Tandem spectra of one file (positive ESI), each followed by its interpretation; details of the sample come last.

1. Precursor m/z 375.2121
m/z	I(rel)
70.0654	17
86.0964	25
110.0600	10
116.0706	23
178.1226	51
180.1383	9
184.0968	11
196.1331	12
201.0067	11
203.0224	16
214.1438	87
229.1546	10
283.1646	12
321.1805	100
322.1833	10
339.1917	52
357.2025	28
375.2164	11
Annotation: C17H31N2O7+; most likely C17H30N2O7 as [M+H]+. No structure assigned. Estimated probability 0.94. Eluted at 0.8 min.
Peak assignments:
375.2164: C17H31N2O7+ precursor
357.2025: C17H29N2O6+ (loss of H2O)
339.1917: C17H27N2O5+ (loss of 2 H2O)
321.1805: C17H25N2O4+ (loss of 3 H2O)
283.1646: C14H23N2O4+ (loss of C3H8O3)
229.1546: C11H21N2O3+
214.1438: C11H20NO3+
196.1331: C11H18NO2+
184.0968: C9H14NO3+
180.1383: C11H18NO+
178.1226: C11H16NO+
116.0706: C5H10NO2+
110.0600: C6H8NO+
86.0964: C5H12N+
70.0654: C4H8N+

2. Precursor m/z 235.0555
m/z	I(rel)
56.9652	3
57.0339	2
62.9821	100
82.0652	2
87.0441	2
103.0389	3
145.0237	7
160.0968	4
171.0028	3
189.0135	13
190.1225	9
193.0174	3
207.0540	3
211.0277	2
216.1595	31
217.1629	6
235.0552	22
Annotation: Unknown. Eluted at 0.9 min.

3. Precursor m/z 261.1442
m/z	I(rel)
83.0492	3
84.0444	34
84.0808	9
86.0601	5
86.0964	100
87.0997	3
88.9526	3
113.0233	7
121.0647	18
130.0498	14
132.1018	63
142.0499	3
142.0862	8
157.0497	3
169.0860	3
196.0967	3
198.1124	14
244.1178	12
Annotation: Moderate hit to gamma-Glutamylleucine, CC(C)CC(NC(=O)CCC(N)C(=O)O)C(=O)O; C11H20N2O5 as [M+H]+. The formula is firmer than the structure. Eluted at 1.0 min.
Peak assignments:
244.1178: C11H18NO5+ (loss of NH3)
198.1124: C10H16NO3+ (loss of CH5NO2)
169.0860: C9H13O3+ (loss of C2H8N2O2)
142.0499: C6H8NO3+
132.1018: C6H14NO2+
130.0498: C5H8NO3+
86.0964: C5H12N+
86.0601: C4H8NO+
84.0444: C4H6NO+

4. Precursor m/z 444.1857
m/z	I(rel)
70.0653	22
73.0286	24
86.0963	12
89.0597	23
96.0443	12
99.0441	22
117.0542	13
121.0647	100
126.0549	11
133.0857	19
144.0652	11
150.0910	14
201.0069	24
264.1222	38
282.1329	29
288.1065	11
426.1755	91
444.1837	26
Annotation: Ion formula C20H30NO10+; adduct and structure open. Estimated probability 0.97. Eluted at 1.0 min.
Peak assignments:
444.1837: C20H30NO10+ precursor
426.1755: C20H28NO9+ (loss of H2O)
282.1329: C14H20NO5+
264.1222: C14H18NO4+
150.0910: C9H12NO+
144.0652: C6H10NO3+
126.0549: C6H8NO2+
121.0647: C8H9O+
117.0542: C5H9O3+
99.0441: C5H7O2+
96.0443: C5H6NO+
89.0597: C4H9O2+
86.0963: C5H12N+
73.0286: C3H5O2+
70.0653: C4H8N+

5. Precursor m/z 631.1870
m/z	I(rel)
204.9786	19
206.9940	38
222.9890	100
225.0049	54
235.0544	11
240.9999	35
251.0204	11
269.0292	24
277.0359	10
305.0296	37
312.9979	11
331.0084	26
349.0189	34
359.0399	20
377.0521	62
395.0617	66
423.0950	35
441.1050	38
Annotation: Unassigned. Eluted at 1.0 min.

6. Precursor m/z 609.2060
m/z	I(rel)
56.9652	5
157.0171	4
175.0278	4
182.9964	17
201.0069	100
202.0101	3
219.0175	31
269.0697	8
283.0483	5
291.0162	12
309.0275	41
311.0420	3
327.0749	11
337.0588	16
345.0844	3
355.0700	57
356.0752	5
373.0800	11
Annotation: Unassigned. Eluted at 1.0 min.

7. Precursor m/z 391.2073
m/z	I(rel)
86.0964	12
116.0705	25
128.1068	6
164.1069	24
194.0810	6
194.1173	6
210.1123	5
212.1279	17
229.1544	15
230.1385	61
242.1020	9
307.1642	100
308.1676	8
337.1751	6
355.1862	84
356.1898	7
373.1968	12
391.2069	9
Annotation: C17H31N2O8+; most likely C17H30N2O8 as [M+H]+. No structure assigned. Estimated probability 0.99. Eluted at 1.0 min.
Peak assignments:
391.2069: C17H31N2O8+ precursor
373.1968: C17H29N2O7+ (loss of H2O)
355.1862: C17H27N2O6+ (loss of 2 H2O)
337.1751: C17H25N2O5+ (loss of 3 H2O)
307.1642: C16H23N2O4+ (loss of CH8O4)
242.1020: C11H16NO5+
230.1385: C11H20NO4+
229.1544: C11H21N2O3+
212.1279: C11H18NO3+
210.1123: C11H16NO3+
194.1173: C11H16NO2+
194.0810: C10H12NO3+
164.1069: C10H14NO+
128.1068: C7H14NO+
116.0705: C5H10NO2+
86.0964: C5H12N+
Possible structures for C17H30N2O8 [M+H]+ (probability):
15% CC(C)CC(NCC(=O)C(O)C(O)C(O)CO)C(=O)N1CCCC1C(=O)O (in silico)
85% other

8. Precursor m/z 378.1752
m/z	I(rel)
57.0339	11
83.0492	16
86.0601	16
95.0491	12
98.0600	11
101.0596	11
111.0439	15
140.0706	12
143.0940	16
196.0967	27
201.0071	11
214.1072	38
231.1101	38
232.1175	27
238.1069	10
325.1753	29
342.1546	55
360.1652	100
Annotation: C16H28NO9+; most likely C16H27NO9 as [M+H]+. No structure assigned. Estimated probability 0.80. Eluted at 1.0 min.
Peak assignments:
360.1652: C16H26NO8+ (loss of H2O)
342.1546: C16H24NO7+ (loss of 2 H2O)
232.1175: C10H18NO5+
214.1072: C10H16NO4+
196.0967: C10H14NO3+
140.0706: C7H10NO2+
111.0439: C6H7O2+
101.0596: C5H9O2+
98.0600: C5H8NO+
95.0491: C6H7O+
86.0601: C4H8NO+
83.0492: C5H7O+
57.0339: C3H5O+

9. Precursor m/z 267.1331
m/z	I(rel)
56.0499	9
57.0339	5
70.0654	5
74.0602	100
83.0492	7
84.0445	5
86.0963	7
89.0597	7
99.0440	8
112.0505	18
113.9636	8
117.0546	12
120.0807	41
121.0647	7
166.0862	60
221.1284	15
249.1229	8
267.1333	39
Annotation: Level 3: C13H18N2O4 | [M+H]+ | H-Thr-Phe-OH or isomer | CC(O)C(N)C(=O)NC(Cc1ccccc1)C(=O)O. Eluted at 1.0 min.
Peak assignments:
267.1333: C13H19N2O4+ precursor
249.1229: C13H17N2O3+ (loss of H2O)
221.1284: C12H17N2O2+ (loss of CH2O2)
166.0862: C9H12NO2+
120.0807: C8H10N+
86.0963: C5H12N+
84.0445: C4H6NO+
74.0602: C3H8NO+
70.0654: C4H8N+
57.0339: C3H5O+
56.0499: C3H6N+

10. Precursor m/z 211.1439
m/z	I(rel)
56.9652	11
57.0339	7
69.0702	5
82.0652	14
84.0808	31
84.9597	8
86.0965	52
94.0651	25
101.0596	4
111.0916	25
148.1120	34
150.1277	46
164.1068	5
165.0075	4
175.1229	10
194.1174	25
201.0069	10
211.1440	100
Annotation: Ion formula C11H19N2O2+; adduct and structure open. Estimated probability 1.00. Eluted at 1.1 min.
Peak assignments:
211.1440: C11H19N2O2+ precursor
194.1174: C11H16NO2+ (loss of NH3)
175.1229: C11H15N2+ (loss of 2 H2O)
164.1068: C10H14NO+ (loss of CH5NO)
150.1277: C10H16N+ (loss of CH3NO2)
148.1120: C10H14N+ (loss of CH5NO2)
111.0916: C6H11N2+
101.0596: C5H9O2+
94.0651: C6H8N+
86.0965: C5H12N+
84.0808: C5H10N+
82.0652: C5H8N+
69.0702: C5H9+
57.0339: C3H5O+

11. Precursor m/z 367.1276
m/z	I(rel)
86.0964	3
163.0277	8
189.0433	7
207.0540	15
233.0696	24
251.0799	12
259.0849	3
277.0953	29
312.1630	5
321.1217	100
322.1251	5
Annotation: Not annotated. Eluted at 1.2 min.

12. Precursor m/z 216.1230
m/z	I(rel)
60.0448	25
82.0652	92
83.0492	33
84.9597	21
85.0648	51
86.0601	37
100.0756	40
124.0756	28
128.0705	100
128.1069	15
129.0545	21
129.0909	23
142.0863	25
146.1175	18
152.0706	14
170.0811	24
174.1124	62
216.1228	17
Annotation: C10H18NO4+; most likely C10H17NO4 as [M+H]+. No structure assigned. Class: Carboxylic acids and derivatives. Estimated probability 0.75. Eluted at 1.2 min.
Peak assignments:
216.1228: C10H18NO4+ precursor
174.1124: C8H16NO3+ (loss of C2H2O)
170.0811: C8H12NO3+ (loss of C2H6O)
152.0706: C8H10NO2+ (loss of C2H8O2)
146.1175: C7H16NO2+ (loss of C3H2O2)
142.0863: C7H12NO2+ (loss of C3H6O2)
129.0909: C7H13O2+ (loss of C3H5NO2)
129.0545: C6H9O3+ (loss of C4H9NO)
128.1069: C7H14NO+ (loss of C3H4O3)
128.0705: C6H10NO2+ (loss of C4H8O2)
124.0756: C7H10NO+ (loss of C3H8O3)
100.0756: C5H10NO+
86.0601: C4H8NO+
85.0648: C5H9O+
83.0492: C5H7O+
82.0652: C5H8N+
60.0448: C2H6NO+

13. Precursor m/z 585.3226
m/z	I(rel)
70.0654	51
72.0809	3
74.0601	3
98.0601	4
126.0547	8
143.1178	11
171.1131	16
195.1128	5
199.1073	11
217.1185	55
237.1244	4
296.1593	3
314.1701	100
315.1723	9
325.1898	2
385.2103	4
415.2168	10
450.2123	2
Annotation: C26H45N6O9+; most likely C26H44N6O9 as [M+H]+. No structure assigned. Estimated probability 0.99. Eluted at 1.2 min.
Peak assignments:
314.1701: C14H24N3O5+
217.1185: C9H17N2O4+
199.1073: C9H15N2O3+
195.1128: C10H15N2O2+
171.1131: C8H15N2O2+
143.1178: C7H15N2O+
126.0547: C6H8NO2+
70.0654: C4H8N+

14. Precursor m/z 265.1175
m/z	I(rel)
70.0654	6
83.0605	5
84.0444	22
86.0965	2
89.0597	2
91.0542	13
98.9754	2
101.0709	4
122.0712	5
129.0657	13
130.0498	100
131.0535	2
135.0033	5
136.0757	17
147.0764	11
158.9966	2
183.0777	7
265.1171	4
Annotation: C13H16N2O4, seen as [M+H]+. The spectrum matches Phenylacetylglutamine, NC(=O)CCC(NC(=O)Cc1ccccc1)C(=O)O (MSI level 2). Eluted at 1.2 min.
Peak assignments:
265.1171: C13H17N2O4+ precursor
147.0764: C5H11N2O3+ from *NC(CCC(N)=O)C(=O)O
136.0757: C8H10NO+ from *NC(=O)Cc1ccccc1
130.0498: C5H8NO3+ from *C(CCC(N)=O)C(=O)O
129.0657: C5H9N2O2+
101.0709: C4H9N2O+
91.0542: C7H7+ benzyl/tropylium
84.0444: C4H6NO+
83.0605: C4H7N2+

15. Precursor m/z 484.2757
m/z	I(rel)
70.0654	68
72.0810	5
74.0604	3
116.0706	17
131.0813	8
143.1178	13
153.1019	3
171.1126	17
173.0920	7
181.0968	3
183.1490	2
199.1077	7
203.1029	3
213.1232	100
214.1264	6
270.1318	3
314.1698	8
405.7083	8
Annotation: C22H38N5O7+; most likely C22H37N5O7 as [M+H]+. No structure assigned. Estimated probability 0.99. Eluted at 1.2 min.
Peak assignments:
314.1698: C14H24N3O5+
213.1232: C10H17N2O3+
199.1077: C9H15N2O3+
173.0920: C7H13N2O3+
171.1126: C8H15N2O2+
143.1178: C7H15N2O+
131.0813: C5H11N2O2+
116.0706: C5H10NO2+
72.0810: C4H10N+
70.0654: C4H8N+
Possible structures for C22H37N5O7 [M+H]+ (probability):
16% CC(N)C(=O)NC(C(=O)NC(C(=O)N1CCCC1C(=O)N1CCCC1C(=O)O)C(C)O)C(C)C (in silico)
84% other

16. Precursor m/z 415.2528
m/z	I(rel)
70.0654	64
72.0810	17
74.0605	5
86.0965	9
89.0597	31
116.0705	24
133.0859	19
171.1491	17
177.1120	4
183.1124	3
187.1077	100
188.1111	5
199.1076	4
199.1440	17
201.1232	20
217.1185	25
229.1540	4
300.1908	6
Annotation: C19H35N4O6+; most likely C19H34N4O6 as [M+H]+. No structure assigned. Estimated probability 0.99. Eluted at 1.3 min.
Peak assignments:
300.1908: C14H26N3O4+
217.1185: C9H17N2O4+
201.1232: C9H17N2O3+
199.1440: C10H19N2O2+
199.1076: C9H15N2O3+
187.1077: C8H15N2O3+
177.1120: C8H17O4+
171.1491: C9H19N2O+
116.0705: C5H10NO2+
89.0597: C4H9O2+
86.0965: C5H12N+
74.0605: C3H8NO+
72.0810: C4H10N+
70.0654: C4H8N+

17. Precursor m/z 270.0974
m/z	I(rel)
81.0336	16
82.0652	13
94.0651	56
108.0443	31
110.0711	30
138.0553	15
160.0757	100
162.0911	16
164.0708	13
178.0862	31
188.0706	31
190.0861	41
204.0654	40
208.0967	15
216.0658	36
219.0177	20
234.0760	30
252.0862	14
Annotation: Ion formula C12H16NO6+; adduct and structure open. Estimated probability 0.90. Eluted at 1.3 min.
Peak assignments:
252.0862: C12H14NO5+ (loss of H2O)
234.0760: C12H12NO4+ (loss of 2 H2O)
216.0658: C12H10NO3+ (loss of 3 H2O)
208.0967: C11H14NO3+ (loss of CH2O3)
204.0654: C11H10NO3+ (loss of CH6O3)
190.0861: C11H12NO2+ (loss of CH4O4)
188.0706: C11H10NO2+ (loss of CH6O4)
178.0862: C10H12NO2+ (loss of C2H4O4)
164.0708: C9H10NO2+
162.0911: C10H12NO+
160.0757: C10H10NO+
138.0553: C7H8NO2+
108.0443: C6H6NO+
94.0651: C6H8N+
82.0652: C5H8N+
81.0336: C5H5O+

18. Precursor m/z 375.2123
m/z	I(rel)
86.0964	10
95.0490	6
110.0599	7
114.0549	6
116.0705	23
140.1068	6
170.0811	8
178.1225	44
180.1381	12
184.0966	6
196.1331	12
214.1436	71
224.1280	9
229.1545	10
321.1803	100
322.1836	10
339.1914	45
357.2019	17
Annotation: C17H31N2O7+; most likely C17H30N2O7 as [M+H]+. No structure assigned. Estimated probability 0.96. Eluted at 1.3 min.
Peak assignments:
357.2019: C17H29N2O6+ (loss of H2O)
339.1914: C17H27N2O5+ (loss of 2 H2O)
321.1803: C17H25N2O4+ (loss of 3 H2O)
229.1545: C11H21N2O3+
224.1280: C12H18NO3+
214.1436: C11H20NO3+
196.1331: C11H18NO2+
184.0966: C9H14NO3+
180.1381: C11H18NO+
178.1225: C11H16NO+
170.0811: C8H12NO3+
140.1068: C8H14NO+
116.0705: C5H10NO2+
114.0549: C5H8NO2+
110.0599: C6H8NO+
95.0490: C6H7O+
86.0964: C5H12N+

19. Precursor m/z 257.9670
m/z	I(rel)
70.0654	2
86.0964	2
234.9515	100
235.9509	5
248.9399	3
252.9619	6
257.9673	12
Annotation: No annotation. Eluted at 1.3 min.

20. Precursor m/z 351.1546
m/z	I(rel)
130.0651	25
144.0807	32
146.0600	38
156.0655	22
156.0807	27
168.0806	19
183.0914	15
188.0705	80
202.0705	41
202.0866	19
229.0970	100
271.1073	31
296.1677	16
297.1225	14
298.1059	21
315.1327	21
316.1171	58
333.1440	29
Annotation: C17H23N2O6+; most likely C17H22N2O6 as [M+H]+. No structure assigned. Estimated probability 0.99. Eluted at 1.4 min.
Peak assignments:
333.1440: C17H21N2O5+ (loss of H2O)
316.1171: C17H18NO5+ (loss of H2O + NH3)
315.1327: C17H19N2O4+ (loss of 2 H2O)
297.1225: C17H17N2O3+ (loss of 3 H2O)
271.1073: C15H15N2O3+ (loss of C2H8O3)
229.0970: C13H13N2O2+
202.0866: C12H12NO2+
202.0705: C8H12NO5+
188.0705: C11H10NO2+
183.0914: C12H11N2+
168.0806: C12H10N+
156.0807: C11H10N+
156.0655: C7H10NO3+
146.0600: C9H8NO+
144.0807: C10H10N+
130.0651: C9H8N+

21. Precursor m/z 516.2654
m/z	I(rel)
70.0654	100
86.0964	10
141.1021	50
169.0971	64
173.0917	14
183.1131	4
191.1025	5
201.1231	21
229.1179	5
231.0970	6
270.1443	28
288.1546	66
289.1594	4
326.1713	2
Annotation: C22H38N5O9+; most likely C22H37N5O9 as [M+H]+. No structure assigned. Class: Polypeptides. Estimated probability 1.00. Eluted at 1.4 min.
Peak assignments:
288.1546: C12H22N3O5+
270.1443: C12H20N3O4+
231.0970: C9H15N2O5+
229.1179: C10H17N2O4+
201.1231: C9H17N2O3+
191.1025: C7H15N2O4+
183.1131: C9H15N2O2+
173.0917: C7H13N2O3+
169.0971: C8H13N2O2+
141.1021: C7H13N2O+
86.0964: C5H12N+
70.0654: C4H8N+
Possible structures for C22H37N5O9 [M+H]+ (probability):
6% CC(C)CC(NC(=O)C(N)CC(=O)O)C(=O)N1CCCC1C(=O)NC(C)C(=O)NC(C(=O)O)C(C)O (in silico)
5% CCC(C)C(NC(=O)C(N)CC(=O)O)C(=O)N1CCCC1C(=O)NC(C)C(=O)NC(C(=O)O)C(C)O (in silico)
89% other

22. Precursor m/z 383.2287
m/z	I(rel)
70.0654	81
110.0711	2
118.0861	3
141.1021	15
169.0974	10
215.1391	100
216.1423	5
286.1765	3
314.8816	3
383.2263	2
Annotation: C18H31N4O5+; most likely C18H30N4O5 as [M+H]+. No structure assigned. Estimated probability 0.99. Eluted at 1.5 min.
Peak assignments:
383.2263: C18H31N4O5+ precursor
215.1391: C10H19N2O3+
169.0974: C8H13N2O2+
141.1021: C7H13N2O+
70.0654: C4H8N+
Possible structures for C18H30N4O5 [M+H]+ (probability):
21% CC(NC(=O)C1CCCN1)C(=O)N1CCCC1C(=O)NC(C(=O)O)C(C)C (in silico)
79% other

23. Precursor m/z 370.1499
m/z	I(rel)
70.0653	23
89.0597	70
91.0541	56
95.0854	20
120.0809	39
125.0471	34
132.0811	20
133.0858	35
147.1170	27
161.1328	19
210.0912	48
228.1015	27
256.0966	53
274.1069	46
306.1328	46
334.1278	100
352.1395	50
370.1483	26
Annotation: Best formula C17H23NO8 as [M+H]+; not identified further. Eluted at 1.6 min.
Peak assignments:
370.1483: C17H24NO8+ precursor
352.1395: C17H22NO7+ (loss of H2O)
334.1278: C17H20NO6+ (loss of 2 H2O)
306.1328: C16H20NO5+ (loss of CH2O2 + H2O)
274.1069: C15H16NO4+ (loss of C2H8O4)
256.0966: C15H14NO3+
228.1015: C14H14NO2+
210.0912: C14H12NO+
161.1328: C12H17+
147.1170: C11H15+
132.0811: C9H10N+
125.0471: C6H7NO2+•
120.0809: C8H10N+
95.0854: C7H11+
91.0541: C7H7+
89.0597: C4H9O2+
70.0653: C4H8N+

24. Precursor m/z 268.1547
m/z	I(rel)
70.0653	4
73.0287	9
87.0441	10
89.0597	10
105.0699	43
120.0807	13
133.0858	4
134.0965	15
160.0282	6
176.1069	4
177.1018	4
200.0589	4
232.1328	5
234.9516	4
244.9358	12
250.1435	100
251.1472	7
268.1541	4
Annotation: Ion formula C14H22NO4+; adduct and structure open. Estimated probability 1.00. Eluted at 1.6 min.
Peak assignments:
268.1541: C14H22NO4+ precursor
250.1435: C14H20NO3+ (loss of H2O)
232.1328: C14H18NO2+ (loss of 2 H2O)
134.0965: C9H12N+
120.0807: C8H10N+
105.0699: C8H9+
87.0441: C4H7O2+
73.0287: C3H5O2+

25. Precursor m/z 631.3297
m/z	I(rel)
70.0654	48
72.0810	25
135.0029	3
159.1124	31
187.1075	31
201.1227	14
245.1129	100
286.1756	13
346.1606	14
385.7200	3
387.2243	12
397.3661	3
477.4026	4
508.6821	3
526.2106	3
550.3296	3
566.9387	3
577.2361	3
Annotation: C27H47N6O11+; most likely C27H46N6O11 as [M+H]+. No structure assigned. Estimated probability 0.98. Eluted at 1.7 min.
Peak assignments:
387.2243: C17H31N4O6+
346.1606: C14H24N3O7+
286.1756: C13H24N3O4+
245.1129: C10H17N2O5+
201.1227: C9H17N2O3+
187.1075: C8H15N2O3+
159.1124: C7H15N2O2+
72.0810: C4H10N+
70.0654: C4H8N+

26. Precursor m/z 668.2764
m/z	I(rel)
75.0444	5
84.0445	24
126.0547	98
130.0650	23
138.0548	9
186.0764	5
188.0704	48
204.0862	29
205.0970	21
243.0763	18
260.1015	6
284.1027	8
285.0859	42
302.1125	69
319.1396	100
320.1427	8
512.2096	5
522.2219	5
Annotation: C29H42N5O13+; most likely C29H41N5O13 as [M+H]+. No structure assigned. Estimated probability 0.92. Eluted at 1.7 min.
Peak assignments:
522.2219: C28H32N3O7+
512.2096: C19H34N3O13+
302.1125: C15H16N3O4+
284.1027: C15H14N3O3+
243.0763: C13H11N2O3+
205.0970: C11H13N2O2+
204.0862: C8H14NO5+
188.0704: C11H10NO2+
138.0548: C7H8NO2+
130.0650: C9H8N+
126.0547: C6H8NO2+
84.0445: C4H6NO+
75.0444: C3H7O2+

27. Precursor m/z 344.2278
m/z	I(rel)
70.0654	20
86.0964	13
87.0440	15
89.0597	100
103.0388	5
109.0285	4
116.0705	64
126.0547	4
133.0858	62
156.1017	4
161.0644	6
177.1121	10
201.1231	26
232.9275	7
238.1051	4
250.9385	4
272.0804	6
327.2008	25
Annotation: Ion formula C14H34NO8+; adduct and structure open. Estimated probability 1.00. Eluted at 1.7 min.
Peak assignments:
327.2008: C14H31O8+ (loss of NH3)
177.1121: C8H17O4+
103.0388: C4H7O3+
89.0597: C4H9O2+
87.0440: C4H7O2+

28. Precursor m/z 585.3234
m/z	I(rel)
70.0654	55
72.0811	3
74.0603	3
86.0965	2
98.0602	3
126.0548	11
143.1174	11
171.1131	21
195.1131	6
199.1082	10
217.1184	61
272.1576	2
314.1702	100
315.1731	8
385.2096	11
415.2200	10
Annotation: C26H45N6O9+; most likely C26H44N6O9 as [M+H]+. No structure assigned. Estimated probability 0.99. Eluted at 1.7 min.
Peak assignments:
385.2096: C19H31NO7+•
314.1702: C14H24N3O5+
217.1184: C9H17N2O4+
199.1082: C9H15N2O3+
195.1131: C10H15N2O2+
171.1131: C8H15N2O2+
143.1174: C7H15N2O+
126.0548: C6H8NO2+
70.0654: C4H8N+

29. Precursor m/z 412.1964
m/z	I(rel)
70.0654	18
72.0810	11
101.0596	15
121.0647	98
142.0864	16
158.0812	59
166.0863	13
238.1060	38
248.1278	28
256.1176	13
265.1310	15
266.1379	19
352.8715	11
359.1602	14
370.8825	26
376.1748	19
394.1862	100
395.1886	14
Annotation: C20H30NO8+; most likely C20H29NO8 as [M+H]+. No structure assigned. Estimated probability 0.90. Eluted at 1.7 min.
Peak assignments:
394.1862: C20H28NO7+ (loss of H2O)
376.1748: C20H26NO6+ (loss of 2 H2O)
266.1379: C14H20NO4+
265.1310: C14H19NO4+•
256.1176: C12H18NO5+
248.1278: C14H18NO3+
166.0863: C9H12NO2+
158.0812: C7H12NO3+
142.0864: C7H12NO2+
121.0647: C8H9O+
101.0596: C5H9O2+
72.0810: C4H10N+
70.0654: C4H8N+

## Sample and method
Organism: Homo sapiens
MS platform: Q Exactive
Study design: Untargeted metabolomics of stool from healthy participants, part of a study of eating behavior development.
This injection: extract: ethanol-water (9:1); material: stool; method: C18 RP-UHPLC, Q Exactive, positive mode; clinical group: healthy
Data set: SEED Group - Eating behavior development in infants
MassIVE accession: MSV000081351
